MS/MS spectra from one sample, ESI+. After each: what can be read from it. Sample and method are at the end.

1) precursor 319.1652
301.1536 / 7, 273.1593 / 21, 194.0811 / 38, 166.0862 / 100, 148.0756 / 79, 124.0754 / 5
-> Likely formula C17H22N2O4 ([M+H]+, ion C17H23N2O4+). Confidence 0.95. Eluted at 210 s.
Peak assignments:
  124.0754 C7H10NO+ (loss of C10H13NO3)
  148.0756 C9H10NO+ (loss of C8H13NO3)
  166.0862 C9H12NO2+ (loss of C8H11NO2)
  194.0811 C10H12NO3+ (loss of C7H11NO)
  273.1593 C16H21N2O2+ (loss of CH2O2)
  301.1536 C17H21N2O3+ (loss of H2O)

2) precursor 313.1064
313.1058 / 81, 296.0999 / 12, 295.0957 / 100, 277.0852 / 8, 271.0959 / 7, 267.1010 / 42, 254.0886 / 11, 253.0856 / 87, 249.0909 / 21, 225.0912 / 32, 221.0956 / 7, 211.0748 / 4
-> Likely formula C18H16O5 ([M+H]+, ion C18H17O5+). Confidence 0.90. Eluted at 203 s.
Peak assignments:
  221.0956 C16H13O+ (loss of C2H4O4)
  225.0912 C15H13O2+ (loss of C3H4O3)
  249.0909 C17H13O2+ (loss of CH2O2 + H2O)
  253.0856 C16H13O3+ (loss of C2H4O2)
  267.1010 C17H15O3+ (loss of CH2O2)
  271.0959 C16H15O4+ (loss of C2H2O)
  277.0852 C18H13O3+ (loss of 2 H2O)
  295.0957 C18H15O4+ (loss of H2O)
  313.1058 precursor

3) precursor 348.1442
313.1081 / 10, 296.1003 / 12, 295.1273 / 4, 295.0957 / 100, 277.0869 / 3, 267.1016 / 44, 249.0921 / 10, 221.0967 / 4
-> Likely formula C18H18O6 ([M+NH4]+, ion C18H22NO6+). Confidence 0.98. Eluted at 204 s.
Peak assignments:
  221.0967 C16H13O+ (loss of C2H9NO5)
  267.1016 C17H15O3+ (loss of CH7NO3)
  295.0957 C18H15O4+ (loss of 2 H2O + NH3)
  313.1081 C18H17O5+ (loss of H2O + NH3)

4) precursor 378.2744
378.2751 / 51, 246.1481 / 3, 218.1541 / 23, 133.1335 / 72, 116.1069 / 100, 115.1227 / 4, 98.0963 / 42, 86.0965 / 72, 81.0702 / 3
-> Likely formula C21H35N3O3 ([M+H]+, ion C21H36N3O3+). Confidence 0.98. Eluted at 203 s.
Peak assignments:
  86.0965 C5H12N+
  98.0963 C6H12N+
  115.1227 C6H15N2+
  116.1069 C6H14NO+
  133.1335 C6H17N2O+
  218.1541 C14H20NO+ (loss of C7H16N2O2)
  378.2751 precursor

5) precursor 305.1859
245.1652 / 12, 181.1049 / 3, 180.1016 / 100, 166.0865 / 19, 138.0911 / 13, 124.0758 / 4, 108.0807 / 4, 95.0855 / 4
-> The ion is C17H25N2O3+. Confidence 0.98. Eluted at 201 s.
Peak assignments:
  95.0855 C7H11+
  124.0758 C7H10NO+ (loss of C10H15NO2)
  138.0911 C8H12NO+ (loss of C9H13NO2)
  166.0865 C9H12NO2+ (loss of C8H13NO)
  180.1016 C10H14NO2+ (loss of C7H11NO)
  245.1652 C15H21N2O+ (loss of C2H4O2)

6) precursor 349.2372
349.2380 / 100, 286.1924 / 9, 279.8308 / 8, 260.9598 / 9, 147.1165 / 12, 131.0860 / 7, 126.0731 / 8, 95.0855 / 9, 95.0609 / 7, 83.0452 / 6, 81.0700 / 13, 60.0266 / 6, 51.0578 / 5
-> The ion is C21H33O4+. Confidence 0.93. Eluted at 198 s.
Peak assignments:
  81.0700 C6H9+
  95.0855 C7H11+
  131.0860 C10H11+
  147.1165 C11H15+
  286.1924 C19H26O2+•
  349.2380 precursor
Structure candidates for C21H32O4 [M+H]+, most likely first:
  COC(=O)OC1CC(=O)CC2CCC3C4CCCC4(C)CCC3C21C, p=0.06
  COC(=O)OC1CC2(C)C(CCC3C4CCCC4(C)CCC32)CC1=O, p=0.05
  CC(=O)OC1CCC2C3CCC4(O)C5OC5CCC4(C)C3CCC12C, p=0.04
  something else, p=0.85

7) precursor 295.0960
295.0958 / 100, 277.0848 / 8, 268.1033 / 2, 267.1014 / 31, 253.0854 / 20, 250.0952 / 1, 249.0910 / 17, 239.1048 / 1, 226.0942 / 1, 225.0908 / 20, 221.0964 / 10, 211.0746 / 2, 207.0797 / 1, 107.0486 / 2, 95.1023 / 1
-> The ion is C18H15O4+. Confidence 1.00. Eluted at 203 s.
Peak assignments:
  107.0486 C7H7O+ (loss of C11H8O3)
  211.0746 C14H11O2+ (loss of C4H4O2)
  221.0964 C16H13O+ (loss of C2H2O3)
  225.0908 C15H13O2+ (loss of C3H2O2)
  249.0910 C17H13O2+ (loss of CH2O2)
  253.0854 C16H13O3+ (loss of C2H2O)
  267.1014 C17H15O3+ (loss of CO)
  295.0958 precursor

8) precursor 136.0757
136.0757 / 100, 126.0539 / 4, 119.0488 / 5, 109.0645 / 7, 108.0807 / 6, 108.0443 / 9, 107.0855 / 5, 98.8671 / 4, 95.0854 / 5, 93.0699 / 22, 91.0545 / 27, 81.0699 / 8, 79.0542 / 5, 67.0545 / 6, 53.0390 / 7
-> The ion is C8H10NO+. Confidence 1.00. Eluted at 201 s.
Peak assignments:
  53.0390 C4H5+ (loss of C4H5NO)
  67.0545 C5H7+ (loss of C3H3NO)
  79.0542 C6H7+ (loss of C2H3NO)
  81.0699 C6H9+ (loss of C2HNO)
  91.0545 C7H7+ (loss of CH3NO)
  93.0699 C7H9+ (loss of HNCO)
  108.0443 C6H6NO+ (loss of C2H4)
  108.0807 C7H10N+ (loss of CO)
  109.0645 C7H9O+ (loss of HCN)
  119.0488 C8H7O+ (loss of NH3)
  136.0757 precursor

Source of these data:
Organism: Rattus norvegicus
Acquired on: Q Exactive
Study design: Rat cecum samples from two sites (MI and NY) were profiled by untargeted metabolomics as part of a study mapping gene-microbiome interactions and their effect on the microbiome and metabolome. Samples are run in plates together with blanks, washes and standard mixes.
Run details: setting: site MI; extract: 50% MeOH; method: C18 reverse phase, positive mode, Q Exactive; material: cecum
Dataset: CMI - SEED - Cecum Metabolomics
MassIVE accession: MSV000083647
